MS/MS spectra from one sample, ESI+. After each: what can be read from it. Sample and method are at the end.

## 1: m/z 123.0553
80.050=114 = C5H6N+ (loss of HNCO)
106.031=36
123.055=999 = precursor
Call: Ion C6H7N2O+, likely [M+H]+ of C6H6N2O; structure open. RT = 231 s.
Chance of each structure for C6H6N2O [M+H]+: 22% Nicotinamide, NC(=O)c1cccnc1 | 4% Isonicotinamide, NC(=O)c1ccncc1 | 74% none of these

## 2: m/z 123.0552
80.050=116 = C5H6N+ (loss of HNCO)
106.028=53 = C6H4NO+ (loss of NH3)
112.966=45
113.965=65
116.975=55
123.054=999 = precursor
Call: Ion C6H7N2O+, likely [M+H]+ of C6H6N2O; structure open. Likely class: Pyridines and derivatives. RT = 328 s.
Chance of each structure for C6H6N2O [M+H]+: 32% Nicotinamide, NC(=O)c1cccnc1 | 3% Isonicotinamide, NC(=O)c1ccncc1 | 65% none of these

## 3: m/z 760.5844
96.105=29
124.999=38
131.965=17
146.986=29
156.993=24
158.984=25
166.062=24
184.075=999 = C12H10NO+
247.949=18
254.957=18
285.068=20
346.117=25
346.786=17
355.875=24
361.176=25
443.752=29
496.341=26
557.772=19
561.448=21
577.516=28
587.725=39
607.782=22
622.836=17
700.989=17
757.546=19
757.572=23
758.561=58
760.589=199 = precursor
Call: Lipid PC 34:1 (C42H82NO8P, [M+H]+); chains and positions are not fixed. RT = 489 s

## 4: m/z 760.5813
125.001=57
140.848=20
146.982=38
184.075=999 = C12H10NO+
185.076=67
191.033=22
229.066=17
251.249=26
299.153=19
311.148=17
467.211=18
548.901=19
697.479=19
710.506=29
712.900=20
733.499=26
733.979=26
734.032=23
756.499=104
756.997=362
757.263=19
757.420=32
757.498=238
757.556=55
757.741=20
757.997=83
759.008=20
760.583=329 = precursor
Call: Ion C42H83NO8P+, likely [M+H]+ of C42H82NO8P; structure open. Likely class: Glycerophospholipids. RT = 642 s

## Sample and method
MS platform: maXis
Run type: blank
Project: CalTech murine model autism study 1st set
